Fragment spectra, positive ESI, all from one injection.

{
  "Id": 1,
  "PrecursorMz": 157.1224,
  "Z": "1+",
  "msms": [[69.0701, 1.00, "C5H9+"], [93.0701, 0.48, "C7H9+"], [97.0650, 0.50, "C6H9O+"], [97.1013, 0.71, "C7H13+"], [111.0806, 0.44, "C7H11O+"], [111.1170, 0.44, "C8H15+"], [121.1013, 0.55], [139.0756, 0.56], [139.1120, 0.99, "C9H15O+"], [157.1226, 0.36, "C9H17O2+ (precursor)"]]
}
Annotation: Likely formula C9H16O2 ([M+H]+, ion C9H17O2+). Class: Lactones. Eluted at 18.8 min.
Candidates for C9H16O2 [M+H]+, with the chance of each: Hept-trans-2-en-1-yl acetate, CCCCC=CCOC(C)=O: 0.03 | hex-2-en-1-yl propanoate, CCCC=CCOC(=O)CC: 0.03 | Delta-nonalactone, CCCCC1CCCC(=O)O1: 0.03 | Allyl hexanoate, C=CCOC(=O)CCCCC: 0.03 | none of these: 0.88

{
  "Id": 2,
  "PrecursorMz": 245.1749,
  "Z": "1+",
  "msms": [[83.0856, 0.18, "C6H11+"], [93.0700, 0.18, "C7H9+"], [107.0856, 0.16, "C8H11+"], [115.0391, 0.21, "C5H7O3+"], [135.1169, 0.18, "C10H15+"], [149.1327, 1.00, "C11H17+"], [159.1172, 0.19, "C12H15+"], [167.1434, 0.58, "C11H19O+"], [177.1277, 0.18, "C12H17O+"], [245.1755, 0.92, "C13H25O4+ (precursor)"]]
}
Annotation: Likely formula C13H24O4 ([M+H]+, ion C13H25O4+). Eluted at 18.8 min.
Candidates for C13H24O4 [M+H]+, with the chance of each: 12-methoxy-12-oxododecanoic acid, COC(=O)CCCCCCCCCCC(=O)O: 0.08 | Brassylic acid, O=C(O)CCCCCCCCCCCC(=O)O: 0.03 | none of these: 0.89

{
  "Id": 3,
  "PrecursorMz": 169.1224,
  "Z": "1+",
  "msms": [[81.0700, 0.31, "C6H9+"], [93.0700, 0.29, "C7H9+"], [95.0856, 0.20, "C7H11+"], [107.0856, 1.00, "C8H11+"], [109.0649, 0.33, "C7H9O+"], [109.1013, 0.45, "C8H13+"], [123.1169, 0.54, "C9H15+"], [133.1013, 0.27, "C10H13+"], [151.1119, 0.58, "C10H15O+"], [169.1224, 0.38, "C10H17O2+ (precursor)"]]
}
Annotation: The ion is C10H17O2+. Eluted at 18.8 min.

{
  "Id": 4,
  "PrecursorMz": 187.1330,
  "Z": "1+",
  "msms": [[67.0544, 0.22, "C5H7+"], [81.0701, 0.16, "C6H9+"], [95.0856, 0.16, "C7H11+"], [109.0649, 0.13, "C7H9O+"], [109.1013, 1.00, "C8H13+"], [123.1171, 0.11, "C9H15+"], [127.0756, 0.17, "C7H11O2+"], [155.1068, 0.30, "C9H15O2+"], [159.1170, 0.12], [173.1174, 0.35, "C9H17O3+"]]
}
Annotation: Likely formula C10H18O3 ([M+H]+, ion C10H19O3+). Eluted at 18.8 min.

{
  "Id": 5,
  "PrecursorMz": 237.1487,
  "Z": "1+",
  "msms": [[81.0700, 0.41, "C6H9+"], [93.0702, 0.32, "C7H9+"], [95.0854, 0.30, "C7H11+"], [121.1012, 0.28], [135.1170, 0.31, "C10H15+"], [159.1170, 0.41, "C12H15+"], [163.1119, 0.24, "C11H15O+"], [177.1277, 0.28, "C12H17O+"], [187.1121, 0.20, "C13H15O+"], [237.1477, 1.00, "C14H21O3+ (precursor)"]]
}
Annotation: The ion is C14H21O3+. Eluted at 18.8 min.

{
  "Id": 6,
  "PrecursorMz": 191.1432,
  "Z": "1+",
  "msms": [[95.0857, 0.05, "C7H11+"], [107.0857, 0.08, "C8H11+"], [121.1014, 0.05], [133.1014, 0.09, "C10H13+"], [135.0806, 1.00, "C9H11O+"], [149.1328, 0.05, "C11H17+"], [173.1328, 0.16, "C13H17+"], [191.1434, 0.84, "C13H19O+ (precursor)"]]
}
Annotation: The ion is C13H19O+. Eluted at 18.9 min.

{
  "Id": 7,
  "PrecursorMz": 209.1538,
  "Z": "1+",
  "msms": [[107.0856, 0.37, "C8H11+"], [109.1013, 0.45, "C8H13+"], [123.1169, 0.33, "C9H15+"], [133.1014, 1.00, "C10H13+"], [135.0805, 0.33, "C9H11O+"], [149.1328, 0.41, "C11H17+"], [151.1119, 0.47, "C10H15O+"], [173.1327, 0.69, "C13H17+"], [191.1432, 0.65, "C13H19O+"], [209.1538, 0.87, "C13H21O2+ (precursor)"]]
}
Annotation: The ion is C13H21O2+. Eluted at 18.9 min.

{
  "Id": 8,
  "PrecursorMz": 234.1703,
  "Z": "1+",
  "msms": [[97.1013, 0.12, "C7H13+"], [125.0963, 0.35, "C8H13O+"], [135.0805, 0.07, "C9H11O+"], [153.0912, 0.09, "C9H13O2+"], [157.1226, 0.05, "C9H17O2+"], [173.0810, 0.06], [203.1280, 1.00, "C10H19O4+"], [217.1073, 0.18], [217.1434, 0.10, "C11H21O4+"]]
}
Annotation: Likely formula C11H20O4 ([M+NH4]+, ion C11H24NO4+). Eluted at 18.9 min.
Candidates for C11H20O4 [M+NH4]+, with the chance of each: Dimethyl azelate, COC(=O)CCCCCCCC(=O)OC: 0.06 | dimethyl 2-hexylpropanedioate, CCCCCCC(C(=O)OC)C(=O)OC: 0.05 | dimethyl 2-(4-methylpentyl)propanedioate, COC(=O)C(CCCC(C)C)C(=O)OC: 0.04 | 10-Methoxy-10-oxodecanoic acid, COC(=O)CCCCCCCCC(=O)O: 0.03 | none of these: 0.82

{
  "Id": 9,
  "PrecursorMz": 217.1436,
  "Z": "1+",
  "msms": [[69.0701, 0.21, "C5H9+"], [97.1013, 0.49, "C7H13+"], [107.0856, 0.21, "C8H11+"], [111.1170, 0.31, "C8H15+"], [125.0963, 1.00, "C8H13O+"], [135.0806, 0.21, "C9H11O+"], [153.0912, 0.27, "C9H13O2+"], [155.0704, 0.41, "C8H11O3+"], [173.0811, 0.48, "C8H13O4+"], [203.1280, 0.90, "C10H19O4+"]]
}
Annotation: Likely formula C11H20O4 ([M+H]+, ion C11H21O4+). Eluted at 18.9 min.

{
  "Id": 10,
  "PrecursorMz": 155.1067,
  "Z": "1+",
  "msms": [[67.0544, 0.56, "C5H7+"], [81.0700, 0.31, "C6H9+"], [93.0700, 0.13, "C7H9+"], [95.0493, 0.10, "C6H7O+"], [95.0857, 0.59, "C7H11+"], [109.1014, 1.00, "C8H13+"], [119.0858, 0.12, "C9H11+"], [137.0964, 0.34, "C9H13O+"], [137.1327, 0.12], [155.1068, 0.30, "C9H15O2+ (precursor)"]]
}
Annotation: Likely formula C9H14O2 ([M+H]+, ion C9H15O2+). Eluted at 18.9 min.
Candidates for C9H14O2 [M+H]+, with the chance of each: 5-pent-1-enyloxolan-2-one, CCCC=CC1CCC(=O)O1: 0.18 | none of these: 0.82

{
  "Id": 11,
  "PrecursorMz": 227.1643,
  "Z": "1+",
  "msms": [[85.0649, 0.38, "C5H9O+"], [93.0699, 0.33, "C7H9+"], [107.0857, 0.41, "C8H11+"], [109.1014, 0.63, "C8H13+"], [121.1013, 0.42], [133.1014, 0.43, "C10H13+"], [135.1169, 0.43, "C10H15+"], [149.1327, 0.54, "C11H17+"], [191.1432, 0.50, "C13H19O+"], [209.1540, 1.00, "C13H21O2+"]]
}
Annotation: Likely formula C13H22O3 ([M+H]+, ion C13H23O3+). Eluted at 18.9 min.

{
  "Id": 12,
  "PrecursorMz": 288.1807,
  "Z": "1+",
  "msms": [[113.0235, 0.21, "C5H5O3+"], [133.1014, 0.60, "C10H13+"], [151.1119, 0.39, "C10H15O+"], [161.0963, 0.68, "C11H13O+"], [179.1069, 0.76, "C11H15O2+"], [189.0912, 0.41, "C12H13O2+"], [207.1021, 0.87, "C12H15O3+"], [211.1331, 0.43, "C12H19O3+"], [225.1124, 0.70, "C12H17O4+"], [239.1281, 1.00, "C13H19O4+"]]
}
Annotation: The ion is C14H26NO5+. Eluted at 18.9 min.

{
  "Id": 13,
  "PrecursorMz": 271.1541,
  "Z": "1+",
  "msms": [[113.0234, 0.53, "C5H5O3+"], [133.1013, 1.00, "C10H13+"], [151.1120, 0.50, "C10H15O+"], [161.0963, 0.85, "C11H13O+"], [179.1069, 0.97, "C11H15O2+"], [189.0912, 0.53, "C12H13O2+"], [207.1018, 0.91, "C12H15O3+"], [211.1332, 0.44, "C12H19O3+"], [225.1124, 0.48, "C12H17O4+"], [239.1283, 0.36, "C13H19O4+"]]
}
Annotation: Likely formula C14H22O5 ([M+H]+, ion C14H23O5+). Eluted at 18.9 min.
Candidates for C14H22O5 [M+H]+, with the chance of each: dimethyl 4-oxododec-2-enedioate, COC(=O)C=CC(=O)CCCCCCCC(=O)OC: 0.17 | none of these: 0.83

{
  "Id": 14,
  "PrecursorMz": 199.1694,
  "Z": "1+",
  "msms": [[69.0700, 0.86, "C5H9+"], [83.0856, 0.30, "C6H11+"], [97.1013, 0.21, "C7H13+"], [111.1169, 1.00, "C8H15+"], [121.1014, 0.18], [163.1481, 0.19, "C12H19+"], [164.1517, 0.26], [181.1227, 0.15], [182.1621, 0.18], [199.1697, 0.15, "C12H23O2+ (precursor)"]]
}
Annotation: The ion is C12H23O2+. Eluted at 18.9 min.

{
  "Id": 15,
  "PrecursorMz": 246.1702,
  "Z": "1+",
  "msms": [[95.0856, 0.23, "C7H11+"], [109.1014, 0.20, "C8H13+"], [119.0857, 0.18, "C9H11+"], [137.0963, 0.88, "C9H13O+"], [147.0806, 0.27, "C10H11O+"], [165.0910, 0.38, "C10H13O2+"], [169.1225, 0.57, "C10H17O2+"], [197.1174, 1.00, "C11H17O3+"], [215.1283, 0.39, "C11H19O4+"], [229.1437, 0.17, "C12H21O4+"]]
}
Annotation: The ion is C12H24NO4+. Eluted at 19.0 min.

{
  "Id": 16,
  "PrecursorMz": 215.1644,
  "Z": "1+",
  "msms": [[71.0493, 0.13, "C4H7O+"], [81.0700, 0.38, "C6H9+"], [95.0856, 0.39, "C7H11+"], [109.1013, 0.32, "C8H13+"], [123.0805, 0.20], [127.1119, 1.00, "C8H15O+"], [137.0962, 0.19, "C9H13O+"], [137.1327, 0.79, "C10H17+"], [165.1277, 0.14, "C11H17O+"], [201.1488, 0.18, "C11H21O3+"]]
}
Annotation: Likely formula C12H22O3 ([M+H]+, ion C12H23O3+). Eluted at 19.0 min.

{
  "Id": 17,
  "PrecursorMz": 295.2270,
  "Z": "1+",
  "msms": [[81.0701, 0.17, "C6H9+"], [95.0855, 0.18, "C7H11+"], [107.0858, 0.15, "C8H11+"], [109.1014, 0.18, "C8H13+"], [125.0963, 0.21, "C8H13O+"], [151.1118, 0.19, "C10H15O+"], [189.1124, 0.17], [259.2061, 0.15, "C18H27O+"], [277.2166, 1.00, "C18H29O2+"], [295.2272, 0.78, "C18H31O3+ (precursor)"]]
}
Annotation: The ion is C18H31O3+. Eluted at 19.0 min.

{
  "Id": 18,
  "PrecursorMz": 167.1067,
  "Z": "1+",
  "msms": [[79.0543, 0.08, "C6H7+"], [93.0700, 0.09, "C7H9+"], [97.0285, 0.13, "C5H5O2+"], [107.0857, 0.20, "C8H11+"], [111.0208, 0.08], [121.1013, 0.22], [139.0756, 0.08, "C8H11O2+"], [149.0964, 0.19, "C10H13O+"], [149.1328, 0.15], [167.1069, 1.00, "C10H15O2+ (precursor)"]]
}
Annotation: The ion is C10H15O2+. Eluted at 19.0 min.

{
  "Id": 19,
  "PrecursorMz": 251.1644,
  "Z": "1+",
  "msms": [[59.0495, 0.14, "C3H7O+"], [95.0857, 0.17, "C7H11+"], [121.1013, 0.18], [149.1328, 0.14, "C11H17+"], [163.1119, 0.25, "C11H15O+"], [165.1277, 0.18, "C11H17O+"], [191.1434, 0.33, "C13H19O+"], [215.1435, 0.18, "C15H19O+"], [233.1537, 0.20, "C15H21O2+"], [251.1644, 1.00, "C15H23O3+ (precursor)"]]
}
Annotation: Likely formula C15H22O3 ([M+H]+, ion C15H23O3+). Eluted at 19.0 min.

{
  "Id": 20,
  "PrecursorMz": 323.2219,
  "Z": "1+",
  "msms": [[121.1013, 0.13], [135.1170, 0.14, "C10H15+"], [145.1014, 0.15, "C11H13+"], [161.0963, 0.13, "C11H13O+"], [245.1906, 0.20, "C17H25O+"], [255.1745, 0.14, "C18H23O+"], [273.1852, 1.00, "C18H25O2+"], [291.1959, 0.17, "C18H27O3+"], [305.2116, 0.28, "C19H29O3+"], [323.2202, 0.18, "C19H31O4+ (precursor)"]]
}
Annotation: The ion is C19H31O4+. Eluted at 19.1 min.

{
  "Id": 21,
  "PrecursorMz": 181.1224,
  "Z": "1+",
  "msms": [[79.0544, 0.06, "C6H7+"], [93.0701, 0.07, "C7H9+"], [121.1014, 0.12], [123.0807, 0.05, "C8H11O+"], [125.0599, 0.06, "C7H9O2+"], [131.0857, 0.06, "C10H11+"], [135.1170, 0.09, "C10H15+"], [149.0964, 0.10, "C10H13O+"], [163.1119, 0.08, "C11H15O+"], [181.1226, 1.00, "C11H17O2+ (precursor)"]]
}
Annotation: The ion is C11H17O2+. Class: Benzofurans. Eluted at 19.1 min.

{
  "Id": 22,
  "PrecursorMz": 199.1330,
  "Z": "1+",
  "msms": [[93.0700, 0.23, "C7H9+"], [97.0286, 0.18, "C5H5O2+"], [111.0442, 0.11, "C6H7O2+"], [121.0649, 0.18, "C8H9O+"], [121.1013, 0.42], [125.0599, 0.13, "C7H9O2+"], [131.0857, 0.45, "C10H11+"], [149.0963, 0.73, "C10H13O+"], [167.1069, 0.28, "C10H15O2+"], [181.1225, 1.00, "C11H17O2+"]]
}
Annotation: The ion is C11H19O3+. Eluted at 19.1 min.

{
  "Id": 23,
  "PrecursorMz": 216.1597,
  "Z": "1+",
  "msms": [[93.0700, 0.08, "C7H9+"], [97.0285, 0.06, "C5H5O2+"], [121.0649, 0.05, "C8H9O+"], [121.1013, 0.21], [125.0599, 0.05], [131.0857, 0.21, "C10H11+"], [149.0963, 0.58, "C10H13O+"], [167.1069, 0.76, "C10H15O2+"], [181.1225, 1.00, "C11H17O2+"], [199.1331, 0.39, "C11H19O3+"]]
}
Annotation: Likely formula C11H18O3 ([M+NH4]+, ion C11H22NO3+). Eluted at 19.1 min.

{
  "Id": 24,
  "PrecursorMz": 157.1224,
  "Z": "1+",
  "msms": [[69.0701, 1.00, "C5H9+"], [93.0701, 0.37, "C7H9+"], [97.0649, 0.43, "C6H9O+"], [97.1013, 0.56, "C7H13+"], [111.0806, 0.40, "C7H11O+"], [111.1170, 0.39, "C8H15+"], [121.1013, 0.52], [139.0756, 0.53], [139.1119, 0.83, "C9H15O+"], [157.1225, 0.41, "C9H17O2+ (precursor)"]]
}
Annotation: Likely formula C9H16O2 ([M+H]+, ion C9H17O2+). Eluted at 19.1 min.
Candidates for C9H16O2 [M+H]+, with the chance of each: Hept-trans-2-en-1-yl acetate, CCCCC=CCOC(C)=O: 0.03 | hex-2-en-1-yl propanoate, CCCC=CCOC(=O)CC: 0.03 | Delta-nonalactone, CCCCC1CCCC(=O)O1: 0.03 | Allyl hexanoate, C=CCOC(=O)CCCCC: 0.03 | none of these: 0.88

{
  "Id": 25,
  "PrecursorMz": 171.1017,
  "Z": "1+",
  "msms": [[69.0700, 1.00, "C5H9+"], [83.0856, 0.52, "C6H11+"], [107.0856, 0.50, "C8H11+"], [111.0805, 0.43, "C7H11O+"], [125.0963, 0.78, "C8H13O+"], [125.1327, 0.44], [135.1170, 0.53], [153.0912, 0.73, "C9H13O2+"], [153.1276, 0.55], [171.1009, 0.43, "C9H15O3+ (precursor)"]]
}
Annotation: Likely formula C9H14O3 ([M+H]+, ion C9H15O3+). Eluted at 19.1 min.
Candidates for C9H14O3 [M+H]+, with the chance of each: 4-hydroxybut-2-enyl 2-methylbut-2-enoate, CC=C(C)C(=O)OCC=CCO: 0.10 | Myrotheciumone A, CC1C2CC(=O)OC2CC1(C)O: 0.05 | none of these: 0.85

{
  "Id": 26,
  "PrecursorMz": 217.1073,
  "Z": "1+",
  "msms": [[69.0701, 0.63, "C5H9+"], [97.1014, 0.39, "C7H13+"], [111.0443, 0.25, "C6H7O2+"], [111.1170, 1.00, "C8H15+"], [125.0963, 0.71, "C8H13O+"], [155.0705, 0.50, "C8H11O3+"], [173.0812, 0.61, "C8H13O4+"], [182.1261, 0.15], [203.1281, 0.60], [217.1074, 0.69, "C10H17O5+ (precursor)"]]
}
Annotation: The ion is C10H17O5+. Eluted at 19.2 min.

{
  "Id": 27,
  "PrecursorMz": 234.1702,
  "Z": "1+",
  "msms": [[83.0857, 0.09, "C6H11+"], [97.1014, 0.21, "C7H13+"], [111.1170, 0.16, "C8H15+"], [125.0964, 0.58, "C8H13O+"], [153.0912, 0.12, "C9H13O2+"], [157.1226, 0.25, "C9H17O2+"], [173.0811, 0.14], [203.1281, 1.00, "C10H19O4+"], [217.1074, 0.41], [217.1443, 0.11, "C11H21O4+"]]
}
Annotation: Likely formula C11H20O4 ([M+NH4]+, ion C11H24NO4+). Eluted at 19.2 min.
Candidates for C11H20O4 [M+NH4]+, with the chance of each: Dimethyl azelate, COC(=O)CCCCCCCC(=O)OC: 0.06 | dimethyl 2-hexylpropanedioate, CCCCCCC(C(=O)OC)C(=O)OC: 0.05 | dimethyl 2-(4-methylpentyl)propanedioate, COC(=O)C(CCCC(C)C)C(=O)OC: 0.04 | 10-Methoxy-10-oxodecanoic acid, COC(=O)CCCCCCCCC(=O)O: 0.03 | none of these: 0.82

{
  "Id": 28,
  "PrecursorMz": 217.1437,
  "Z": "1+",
  "msms": [[69.0701, 0.46, "C5H9+"], [83.0856, 0.19, "C6H11+"], [97.1014, 0.48, "C7H13+"], [107.0857, 0.20, "C8H11+"], [111.0442, 0.29, "C6H7O2+"], [111.1170, 0.81, "C8H15+"], [125.0963, 1.00, "C8H13O+"], [155.0705, 0.64, "C8H11O3+"], [173.0812, 0.90, "C8H13O4+"], [203.1281, 0.69, "C10H19O4+"]]
}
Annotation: Likely formula C11H20O4 ([M+H]+, ion C11H21O4+). Eluted at 19.2 min.

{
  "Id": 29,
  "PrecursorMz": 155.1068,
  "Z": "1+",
  "msms": [[67.0545, 0.40, "C5H7+"], [81.0700, 0.36, "C6H9+"], [93.0700, 0.14, "C7H9+"], [95.0857, 0.64, "C7H11+"], [109.0650, 0.10, "C7H9O+"], [109.1014, 1.00, "C8H13+"], [119.0857, 0.15, "C9H11+"], [137.0963, 0.40, "C9H13O+"], [137.1328, 0.12], [155.1069, 0.27, "C9H15O2+ (precursor)"]]
}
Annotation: The ion is C9H15O2+. Eluted at 19.2 min.

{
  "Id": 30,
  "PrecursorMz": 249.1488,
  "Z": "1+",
  "msms": [[113.0235, 0.05, "C5H5O3+"], [121.1013, 0.12], [137.1327, 0.05, "C10H17+"], [175.0756, 0.06, "C11H11O2+"], [179.0705, 0.34, "C10H11O3+"], [193.0862, 0.06, "C11H13O3+"], [203.1434, 0.04, "C14H19O+"], [213.1276, 0.06, "C15H17O+"], [231.1383, 0.88, "C15H19O2+"], [249.1488, 1.00, "C15H21O3+ (precursor)"]]
}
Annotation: Likely formula C15H20O3 ([M+H]+, ion C15H21O3+). Eluted at 19.2 min.

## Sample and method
Source given for the study: environmental samples
Run details: material: algae extract; extract: PPL solid-phase extraction; method: laboratory 24
Study: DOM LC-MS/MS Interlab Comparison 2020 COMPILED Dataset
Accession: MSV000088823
